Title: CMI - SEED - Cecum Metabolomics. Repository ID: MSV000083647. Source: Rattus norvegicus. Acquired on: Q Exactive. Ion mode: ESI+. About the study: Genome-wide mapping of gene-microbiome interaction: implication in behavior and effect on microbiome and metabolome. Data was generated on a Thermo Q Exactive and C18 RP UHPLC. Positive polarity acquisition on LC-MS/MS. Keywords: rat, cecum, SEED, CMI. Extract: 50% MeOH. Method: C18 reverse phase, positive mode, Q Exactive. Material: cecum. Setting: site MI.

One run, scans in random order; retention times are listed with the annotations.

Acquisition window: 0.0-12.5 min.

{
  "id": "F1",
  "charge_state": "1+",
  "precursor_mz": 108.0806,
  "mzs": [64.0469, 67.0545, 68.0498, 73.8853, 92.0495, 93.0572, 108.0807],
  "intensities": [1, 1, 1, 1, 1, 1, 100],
  "ion": ["", "C5H7+", "C4H6N+", "", "C6H6N+", "C6H7N+•", "C7H10N+ (precursor)"]
}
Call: Ion formula C7H10N+; adduct and structure open. Elutes at 9.57 min.

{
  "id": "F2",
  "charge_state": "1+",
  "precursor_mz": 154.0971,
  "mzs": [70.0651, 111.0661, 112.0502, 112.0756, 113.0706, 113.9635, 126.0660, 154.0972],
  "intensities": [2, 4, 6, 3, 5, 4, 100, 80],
  "ion": ["", "", "C4H6N3O+", "", "C5H9N2O+", "", "C5H8N3O+", "C7H12N3O+ (precursor)"]
}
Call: Ion formula C7H12N3O+; adduct and structure open. Elutes at 11.71 min.

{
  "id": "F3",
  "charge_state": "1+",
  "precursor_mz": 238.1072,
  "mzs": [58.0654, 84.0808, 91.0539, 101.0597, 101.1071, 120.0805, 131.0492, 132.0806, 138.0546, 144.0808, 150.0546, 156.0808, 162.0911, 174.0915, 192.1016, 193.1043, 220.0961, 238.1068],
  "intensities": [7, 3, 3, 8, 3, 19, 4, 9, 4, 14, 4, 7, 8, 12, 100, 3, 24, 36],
  "ion": ["", "", "C7H7+", "", "", "C8H10N+", "C9H7O+", "C9H10N+", "", "C10H10N+", "", "C11H10N+", "", "C11H12NO+", "C11H14NO2+", "", "C12H14NO3+", "C12H16NO4+ (precursor)"]
}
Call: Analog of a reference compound (O=C(O)C(Cc1ccccc1)NCC(O)CO); mass difference -2.0157, -H2. That gives C12H15NO4 ([M+H]+). Treat the relationship as a lead only. Elutes at 0.49 min.

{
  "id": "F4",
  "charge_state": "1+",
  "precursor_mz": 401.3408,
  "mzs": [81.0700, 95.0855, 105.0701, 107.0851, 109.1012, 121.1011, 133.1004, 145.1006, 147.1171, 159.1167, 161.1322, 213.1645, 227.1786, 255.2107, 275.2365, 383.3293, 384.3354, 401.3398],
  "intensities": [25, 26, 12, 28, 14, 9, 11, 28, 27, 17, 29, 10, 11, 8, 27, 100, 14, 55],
  "ion": ["C6H9+", "C7H11+", "C8H9+", "C8H11+", "C8H13+", "C9H13+", "C10H13+", "C11H13+", "C11H15+", "C12H15+", "C12H17+", "", "C17H23+", "C19H27+", "C19H31O+", "C27H43O+", "", "C27H45O2+ (precursor)"]
}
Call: Ion formula C27H45O2+; adduct and structure open. Class: Steroids and steroid derivatives. Elutes at 5.99 min.

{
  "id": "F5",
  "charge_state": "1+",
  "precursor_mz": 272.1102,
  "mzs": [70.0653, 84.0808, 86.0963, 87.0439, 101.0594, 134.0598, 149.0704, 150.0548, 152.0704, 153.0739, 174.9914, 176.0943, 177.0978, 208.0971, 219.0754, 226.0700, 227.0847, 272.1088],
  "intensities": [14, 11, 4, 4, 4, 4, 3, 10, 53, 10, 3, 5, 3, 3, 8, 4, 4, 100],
  "ion": ["C4H8N+", "C5H10N+", "C5H12N+", "C4H7O2+", "C5H9O2+", "C8H8NO+", "", "C8H8NO2+", "C8H10NO2+", "", "", "", "", "", "", "", "", "C10H19NNaO6+ (precursor)"]
}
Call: Ion formula C10H19NNaO6+; adduct and structure open. Another ion of the same compound would help confirm this. Elutes at 0.44 min.

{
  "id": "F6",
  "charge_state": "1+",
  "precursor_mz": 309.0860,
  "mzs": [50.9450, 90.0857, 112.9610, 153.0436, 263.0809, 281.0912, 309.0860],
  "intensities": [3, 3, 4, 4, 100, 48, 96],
  "ion": ["", "", "", "", "C16H11N2O2+", "C16H13N2O3+", "C17H13N2O4+ (precursor)"]
}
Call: Ion C17H13N2O4+, likely [M+H]+ of C17H12N2O4; structure open. Elutes at 3.80 min.
Possible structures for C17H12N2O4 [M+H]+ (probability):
Flazin, O=C(O)c1cc2c([nH]c3ccccc32)c(-c2ccc(CO)o2)n1 0.46
O=C(O)c1ccc2nc(C=Cc3cccc(O)c3)cc(=O)n2c1 0.06
not listed 0.48

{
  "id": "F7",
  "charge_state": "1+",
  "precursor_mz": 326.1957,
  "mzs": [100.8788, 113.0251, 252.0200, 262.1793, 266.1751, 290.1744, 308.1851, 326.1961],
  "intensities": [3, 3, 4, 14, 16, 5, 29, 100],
  "ion": ["", "", "", "C16H24NO2+", "C15H24NO3+", "C17H24NO3+", "C17H26NO4+", "C17H28NO5+ (precursor)"]
}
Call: Ion formula C17H28NO5+; adduct and structure open. Elutes at 2.76 min.

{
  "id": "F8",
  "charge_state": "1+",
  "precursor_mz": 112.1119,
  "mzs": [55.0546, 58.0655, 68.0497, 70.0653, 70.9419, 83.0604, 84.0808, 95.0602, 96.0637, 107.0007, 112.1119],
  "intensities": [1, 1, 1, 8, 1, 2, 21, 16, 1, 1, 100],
  "ion": ["", "", "C4H6N+", "C4H8N+", "", "", "C5H10N+", "", "", "", "C7H14N+ (precursor)"]
}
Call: Ion formula C7H14N+; adduct and structure open. Elutes at 0.24 min.

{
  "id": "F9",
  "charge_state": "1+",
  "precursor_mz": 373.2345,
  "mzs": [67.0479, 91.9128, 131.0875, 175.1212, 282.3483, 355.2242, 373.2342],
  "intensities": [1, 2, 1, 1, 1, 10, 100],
  "ion": ["", "", "", "", "", "C21H32NaO3+", "C21H34NaO4+ (precursor)"]
}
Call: Ion formula C21H34NaO4+; adduct and structure open. Elutes at 3.85 min.
Possible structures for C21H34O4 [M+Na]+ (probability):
CCCCCC(C)(O)C=CC1CCC(=O)C1CC=CCCCC(=O)O 0.11
CCCCCC(C)(O)C=CC1C(O)=CC(O)C1CC=CCCCC=O 0.05
CCCCCC(O)C=CC1C(O)CC(=O)C1CC=CCCCC(C)=O 0.04
not listed 0.80

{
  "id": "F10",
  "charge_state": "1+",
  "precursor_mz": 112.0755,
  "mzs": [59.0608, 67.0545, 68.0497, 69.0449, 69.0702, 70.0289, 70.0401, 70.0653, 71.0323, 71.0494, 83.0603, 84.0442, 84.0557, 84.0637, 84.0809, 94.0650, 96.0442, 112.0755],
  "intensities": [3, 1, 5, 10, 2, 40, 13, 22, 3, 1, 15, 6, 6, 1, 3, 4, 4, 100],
  "ion": ["", "", "C4H6N+", "", "C5H9+", "C3H4NO+", "", "C4H8N+", "", "", "", "C4H6NO+", "", "", "C5H10N+", "C6H8N+", "C5H6NO+", "C6H10NO+ (precursor)"]
}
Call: Ion C6H10NO+, likely [M+H]+ of C6H9NO; structure open. Elutes at 11.75 min.
Possible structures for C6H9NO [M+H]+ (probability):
N-Vinyl-2-pyrrolidone, C=CN1CCCC1=O 0.08
2-methyl-3,5-dihydro-2H-pyridin-4-one, CC1CC(=O)CC=N1 0.05
Cc1nc(C)c(C)o1 0.04
4-[(E)-prop-1-enyl]azetidin-2-one, CC=CC1CC(=O)N1 0.03
not listed 0.80

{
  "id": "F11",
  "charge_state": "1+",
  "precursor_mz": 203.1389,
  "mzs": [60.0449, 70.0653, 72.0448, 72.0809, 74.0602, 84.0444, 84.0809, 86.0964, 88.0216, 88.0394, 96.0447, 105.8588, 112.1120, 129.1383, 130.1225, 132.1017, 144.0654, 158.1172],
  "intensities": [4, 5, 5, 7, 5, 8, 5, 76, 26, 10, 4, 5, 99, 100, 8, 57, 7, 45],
  "ion": ["C2H6NO+", "C4H8N+", "C3H6NO+", "C4H10N+", "C3H8NO+", "C4H6NO+", "C5H10N+", "C5H12N+", "", "C3H6NO2+", "C5H6NO+", "", "C7H14N+", "C7H17N2+", "C7H16NO+", "C6H14NO2+", "C6H10NO3+", "C8H16NO2+"]
}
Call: Ion C9H19N2O3+, likely [M+H]+ of C9H18N2O3; structure open. Elutes at 0.59 min.
Possible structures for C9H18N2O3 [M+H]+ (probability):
Ala-Leu, CC(C)CC(NC(=O)C(C)N)C(=O)O 0.18
Ala-Ile, CCC(C)C(NC(=O)C(C)N)C(=O)O 0.18
not listed 0.64

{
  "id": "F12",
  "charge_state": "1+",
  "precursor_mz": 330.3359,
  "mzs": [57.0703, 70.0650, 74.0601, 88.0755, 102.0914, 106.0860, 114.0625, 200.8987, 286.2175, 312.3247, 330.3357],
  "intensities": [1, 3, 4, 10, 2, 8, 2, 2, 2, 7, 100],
  "ion": ["C4H9+", "", "", "", "", "", "", "", "", "C20H42NO+", "C20H44NO2+ (precursor)"]
}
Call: Ion formula C20H44NO2+; adduct and structure open. Elutes at 6.50 min.

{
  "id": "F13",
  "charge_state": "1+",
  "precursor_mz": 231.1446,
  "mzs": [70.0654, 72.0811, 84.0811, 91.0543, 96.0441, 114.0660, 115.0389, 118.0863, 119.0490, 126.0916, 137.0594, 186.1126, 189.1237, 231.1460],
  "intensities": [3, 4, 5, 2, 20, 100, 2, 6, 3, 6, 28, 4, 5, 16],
  "ion": ["", "", "C5H10N+", "", "C5H6NO+", "C4H8N3O+", "", "C5H12NO2+", "", "C7H12NO+", "", "", "C8H17N2O3+", "C9H19N4O3+ (precursor)"]
}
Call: Ion C9H19N4O3+, likely [M+H]+ of C9H18N4O3; structure open. Class: Carboxylic acids and derivatives. Elutes at 0.48 min.
Possible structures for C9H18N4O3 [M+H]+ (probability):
CC(C)C(NC(=O)CN(C)C(=N)N)C(=O)O 0.39
CC(NC(=N)N)C(=O)NC(C(=O)O)C(C)C (in silico) 0.07
not listed 0.54

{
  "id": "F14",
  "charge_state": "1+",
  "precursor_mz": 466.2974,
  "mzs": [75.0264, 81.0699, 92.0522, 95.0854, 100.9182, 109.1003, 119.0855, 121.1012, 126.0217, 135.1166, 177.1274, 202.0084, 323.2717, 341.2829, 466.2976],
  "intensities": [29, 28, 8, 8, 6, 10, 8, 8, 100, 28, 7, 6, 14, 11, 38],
  "ion": ["C3H7S+", "C6H9+", "C3H10NS+", "C7H11+", "", "C8H13+", "C9H11+", "C9H13+", "C2H8NO3S+", "C10H15+", "C12H17O+", "", "C24H35+", "C24H37O+", "C26H44NO4S+ (precursor)"]
}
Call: Taurolithocholic acid, CC(CCC(=O)NCCS(=O)(=O)O)C1CCC2C3CCC4CC(O)CCC4(C)C3CCC12C or a close isomer (C26H45NO5S, [M+H-H2O]+). Elutes at 5.22 min.
Possible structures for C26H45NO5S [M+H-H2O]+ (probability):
Taurolithocholic acid, CC(CCC(=O)NCCS(=O)(=O)O)C1CCC2C3CCC4CC(O)CCC4(C)C3CCC12C 0.39
CC(CCC(=O)NCCS(=O)(=O)O)C1CCC2C3CCC4CC(O)CCC4(C)C3CC(C)C12 0.03
not listed 0.58

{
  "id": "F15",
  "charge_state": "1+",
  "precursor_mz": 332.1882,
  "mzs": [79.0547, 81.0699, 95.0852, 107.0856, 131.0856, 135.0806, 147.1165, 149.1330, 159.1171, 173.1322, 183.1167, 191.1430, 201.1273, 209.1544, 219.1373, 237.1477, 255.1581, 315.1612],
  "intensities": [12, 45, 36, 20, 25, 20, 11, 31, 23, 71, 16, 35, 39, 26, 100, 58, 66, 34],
  "ion": ["C6H7+", "C6H9+", "C7H11+", "C8H11+", "C10H11+", "C9H11O+", "C11H15+", "C11H17+", "C12H15+", "C13H17+", "C14H15+", "C13H19O+", "C14H17O+", "", "C14H19O2+", "C14H21O3+", "C14H23O4+", "C16H27O4S+"]
}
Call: Ion formula C16H30NO4S+; adduct and structure open. Elutes at 3.83 min.

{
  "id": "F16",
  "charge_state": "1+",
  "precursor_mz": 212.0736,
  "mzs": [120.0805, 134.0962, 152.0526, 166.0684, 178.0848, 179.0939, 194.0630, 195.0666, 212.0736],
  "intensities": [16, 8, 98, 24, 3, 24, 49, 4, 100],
  "ion": ["C8H10N+", "C9H12N+", "C8H10NS+", "C9H12NS+", "", "C10H13NO2+•", "C10H12NOS+", "", "C10H14NO2S+ (precursor)"]
}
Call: Ion formula C10H14NO2S+; adduct and structure open. Elutes at 4.05 min.

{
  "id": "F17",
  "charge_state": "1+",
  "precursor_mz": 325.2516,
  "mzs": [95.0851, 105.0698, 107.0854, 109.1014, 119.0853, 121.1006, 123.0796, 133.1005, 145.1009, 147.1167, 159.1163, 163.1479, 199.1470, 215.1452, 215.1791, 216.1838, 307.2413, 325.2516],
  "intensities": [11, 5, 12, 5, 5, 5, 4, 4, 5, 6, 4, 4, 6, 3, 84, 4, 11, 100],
  "ion": ["C7H11+", "C8H9+", "C8H11+", "C8H13+", "C9H11+", "C9H13+", "C8H11O+", "C10H13+", "C11H13+", "C11H15+", "C12H15+", "C12H19+", "C15H19+", "", "C16H23+", "", "C23H31+", "C23H33O+ (precursor)"]
}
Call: Ion formula C23H33O+; adduct and structure open. Elutes at 5.38 min.

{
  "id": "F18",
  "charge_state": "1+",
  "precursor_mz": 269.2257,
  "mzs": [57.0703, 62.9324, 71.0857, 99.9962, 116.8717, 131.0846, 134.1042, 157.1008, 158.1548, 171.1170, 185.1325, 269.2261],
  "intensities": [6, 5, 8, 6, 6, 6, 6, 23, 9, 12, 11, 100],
  "ion": ["C4H9+", "", "C5H11+", "", "", "C10H11+", "", "C12H13+", "", "C13H15+", "C14H17+", "C20H29+ (precursor)"]
}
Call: Ion formula C20H29+; adduct and structure open. Elutes at 7.82 min.

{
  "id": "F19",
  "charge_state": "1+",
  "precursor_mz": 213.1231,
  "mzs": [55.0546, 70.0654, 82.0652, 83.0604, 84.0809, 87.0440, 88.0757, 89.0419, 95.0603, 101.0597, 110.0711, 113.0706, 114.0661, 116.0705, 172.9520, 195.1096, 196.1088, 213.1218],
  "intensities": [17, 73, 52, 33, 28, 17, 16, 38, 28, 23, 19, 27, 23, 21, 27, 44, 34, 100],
  "ion": ["C4H7+", "C4H8N+", "C5H8N+", "C4H7N2+", "C5H10N+", "C4H7O2+", "C4H10NO+", "", "C5H7N2+", "C5H9O2+", "", "C5H9N2O+", "", "C5H10NO2+", "", "", "", "C10H17N2O3+ (precursor)"]
}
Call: Ion formula C10H17N2O3+; adduct and structure open. Elutes at 0.41 min.

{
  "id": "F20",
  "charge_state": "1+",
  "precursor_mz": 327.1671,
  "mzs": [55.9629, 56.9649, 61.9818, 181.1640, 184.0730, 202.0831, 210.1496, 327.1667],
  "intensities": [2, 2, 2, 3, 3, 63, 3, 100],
  "ion": ["", "", "", "", "C10H11NNaO+", "C10H13NNaO2+", "", "C17H24N2NaO3+ (precursor)"]
}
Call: Ion C17H24N2NaO3+, likely [M+Na]+ of C17H24N2O3; structure open. Elutes at 3.91 min.

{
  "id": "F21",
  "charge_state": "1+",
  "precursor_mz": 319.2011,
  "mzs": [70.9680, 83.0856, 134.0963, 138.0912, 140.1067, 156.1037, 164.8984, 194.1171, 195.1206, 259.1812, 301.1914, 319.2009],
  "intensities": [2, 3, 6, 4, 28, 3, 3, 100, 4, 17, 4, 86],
  "ion": ["", "", "C9H12N+", "C8H12NO+", "C8H14NO+", "", "", "C11H16NO2+", "", "", "", "C18H27N2O3+ (precursor)"]
}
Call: Level 4: C18H26N2O3 | [M+H]+. Elutes at 3.92 min.
